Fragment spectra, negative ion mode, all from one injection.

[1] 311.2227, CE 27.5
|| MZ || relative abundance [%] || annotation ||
|| 113.0973 || 4 || C7H13O- ||
|| 139.1129 || 13 || C9H15O- ||
|| 171.1026 || 29 || C9H15O3- ||
|| 185.1183 || 3 || C10H17O3- ||
|| 197.1179 || 4 || C11H17O3- ||
|| 201.1137 || 3 || C10H17O4- ||
|| 211.1336 || 5 || C12H19O3- ||
|| 293.2122 || 45 || C18H29O3- ||
|| 294.2157 || 4 ||  ||
|| 311.2226 || 100 || C18H31O4- precursor ||
Annotation: Composition C18H31O4-; not identified further. Likely class: Fatty Acyls. Estimated probability 1.00.

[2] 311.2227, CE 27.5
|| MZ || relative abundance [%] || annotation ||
|| 127.1125 || 4 || C8H15O- ||
|| 129.0920 || 4 || C7H13O2- ||
|| 139.1128 || 8 || C9H15O- ||
|| 171.1028 || 25 || C9H15O3- ||
|| 185.1180 || 5 || C10H17O3- ||
|| 197.1184 || 6 || C11H17O3- ||
|| 201.1134 || 6 || C10H17O4- ||
|| 211.1339 || 11 || C12H19O3- ||
|| 293.2127 || 13 || C18H29O3- ||
|| 311.2227 || 100 || C18H31O4- precursor ||
Annotation: Composition C18H31O4-; not identified further. Estimated probability 1.00.

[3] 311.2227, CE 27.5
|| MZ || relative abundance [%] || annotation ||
|| 113.0974 || 1 || C7H13O- ||
|| 115.0766 || 1 || C6H11O2- ||
|| 167.1435 || 4 || C11H19O- ||
|| 183.1389 || 2 || C11H19O2- ||
|| 195.1390 || 11 || C12H19O2- ||
|| 211.1345 || 2 || C12H19O3- ||
|| 213.1502 || 1 || C12H21O3- ||
|| 293.2125 || 8 || C18H29O3- ||
|| 294.2151 || 1 ||  ||
|| 311.2227 || 100 || C18H31O4- precursor ||
Annotation: Composition C18H31O4-; not identified further. Estimated probability 1.00.

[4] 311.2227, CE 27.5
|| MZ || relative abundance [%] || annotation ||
|| 69.0908 || 4 ||  ||
|| 111.0817 || 1 ||  ||
|| 127.1129 || 2 || C8H15O- ||
|| 129.0921 || 1 || C7H13O2- ||
|| 249.2222 || 10 || C17H29O- ||
|| 265.2172 || 2 || C17H29O2- ||
|| 267.2328 || 10 || C17H31O2- ||
|| 293.2124 || 32 || C18H29O3- ||
|| 294.2156 || 3 ||  ||
|| 311.2228 || 100 || C18H31O4- precursor ||
Annotation: Composition C18H31O4-; not identified further. Estimated probability 1.00.

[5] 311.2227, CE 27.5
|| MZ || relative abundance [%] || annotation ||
|| 125.0976 || 3 || C8H13O- ||
|| 139.1130 || 2 || C9H15O- ||
|| 141.0926 || 1 || C8H13O2- ||
|| 155.1443 || 2 || C10H19O- ||
|| 157.1229 || 1 || C9H17O2- ||
|| 171.1028 || 2 || C9H15O3- ||
|| 200.1058 || 2 ||  ||
|| 249.2225 || 2 || C17H29O- ||
|| 293.2122 || 8 || C18H29O3- ||
|| 311.2227 || 100 || C18H31O4- precursor ||
Annotation: Composition C18H31O4-; not identified further. Likely class: Fatty Acyls. Estimated probability 1.00.

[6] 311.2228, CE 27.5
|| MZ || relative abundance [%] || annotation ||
|| 59.0138 || 6 || C2H3O2- ||
|| 71.0501 || 2 || C4H7O- ||
|| 111.0817 || 3 || C7H11O- ||
|| 157.0870 || 41 || C8H13O3- ||
|| 171.1029 || 3 || C9H15O3- ||
|| 235.1704 || 12 || C15H23O2- ||
|| 253.1810 || 3 || C15H25O3- ||
|| 275.2017 || 8 || C18H27O2- ||
|| 293.2122 || 24 || C18H29O3- ||
|| 311.2226 || 100 || C18H31O4- precursor ||
Annotation: Composition C18H31O4-; not identified further. Estimated probability 1.00.

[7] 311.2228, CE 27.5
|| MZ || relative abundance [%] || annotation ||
|| 139.1128 || 2 ||  ||
|| 149.0970 || 3 ||  ||
|| 151.1128 || 5 || C10H15O- ||
|| 157.0865 || 4 || C8H13O3- ||
|| 195.1022 || 2 ||  ||
|| 223.1342 || 2 ||  ||
|| 249.2224 || 3 ||  ||
|| 293.2122 || 100 || C18H29O3- ||
|| 294.2156 || 8 ||  ||
|| 311.2227 || 95 || C18H31O4- precursor ||
Annotation: Composition C18H31O4-; not identified further. Estimated probability 1.00.

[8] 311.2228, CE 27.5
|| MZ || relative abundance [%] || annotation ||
|| 57.0344 || 6 || C3H5O- ||
|| 113.0972 || 15 || C7H13O- ||
|| 129.0921 || 11 || C7H13O2- ||
|| 171.1027 || 18 || C9H15O3- ||
|| 181.1236 || 7 || C11H17O2- ||
|| 197.1182 || 26 || C11H17O3- ||
|| 211.1338 || 23 || C12H19O3- ||
|| 213.1497 || 8 || C12H21O3- ||
|| 293.2120 || 62 || C18H29O3- ||
|| 311.2226 || 100 || C18H31O4- precursor ||
Annotation: Composition C18H31O4-; not identified further. Estimated probability 1.00.

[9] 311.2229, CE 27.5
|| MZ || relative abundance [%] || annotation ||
|| 153.1285 || 8 || C10H17O- ||
|| 181.1236 || 5 || C11H17O2- ||
|| 183.0120 || 25 ||  ||
|| 183.1389 || 100 || C11H19O2- ||
|| 184.1423 || 5 ||  ||
|| 197.0278 || 6 ||  ||
|| 211.1339 || 59 || C12H19O3- ||
|| 267.2328 || 5 || C17H31O2- ||
|| 293.2127 || 8 || C18H29O3- ||
|| 311.2226 || 50 || C18H31O4- precursor ||
Annotation: Composition C18H31O4-; not identified further. Estimated probability 1.00.

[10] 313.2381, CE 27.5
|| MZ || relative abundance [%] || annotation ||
|| 71.0500 || 2 || C4H7O- ||
|| 125.0972 || 2 || C8H13O- ||
|| 127.1129 || 3 || C8H15O- ||
|| 141.1282 || 2 || C9H17O- ||
|| 155.1080 || 2 || C9H15O2- ||
|| 171.1028 || 3 || C9H15O3- ||
|| 201.1134 || 2 || C10H17O4- ||
|| 293.2123 || 2 ||  ||
|| 295.2279 || 4 || C18H31O3- ||
|| 313.2383 || 100 || C18H33O4- precursor ||
Annotation: Composition C18H33O4-; not identified further. Estimated probability 1.00.

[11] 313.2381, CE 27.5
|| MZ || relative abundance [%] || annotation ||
|| 71.0502 || 1 || C4H7O- ||
|| 83.0504 || 1 || C5H7O- ||
|| 113.0974 || 1 || C7H13O- ||
|| 127.1130 || 3 || C8H15O- ||
|| 141.1284 || 1 || C9H17O- ||
|| 171.1025 || 3 || C9H15O3- ||
|| 251.2380 || 1 || C17H31O- ||
|| 293.2133 || 2 ||  ||
|| 295.2269 || 3 ||  ||
|| 313.2383 || 100 || C18H33O4- precursor ||
Annotation: Composition C18H33O4-; not identified further. Estimated probability 1.00.

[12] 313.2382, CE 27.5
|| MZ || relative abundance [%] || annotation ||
|| 59.0137 || 3 || C2H3O2- ||
|| 97.0658 || 6 || C6H9O- ||
|| 115.0765 || 4 || C6H11O2- ||
|| 125.0610 || 3 || C7H9O2- ||
|| 143.0714 || 25 || C7H11O3- ||
|| 169.1599 || 5 || C11H21O- ||
|| 213.1493 || 5 || C12H21O3- ||
|| 277.2172 || 8 || C18H29O2- ||
|| 295.2275 || 14 || C18H31O3- ||
|| 313.2382 || 100 || C18H33O4- precursor ||
Annotation: Composition C18H33O4-; not identified further. Estimated probability 1.00.

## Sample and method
Source given for the study: Rostellularia procumbens
Acquired on: Q Exactive
Dataset: Reference metabolome of Rostellularia procumbens, several tissues, redundant spectra removed
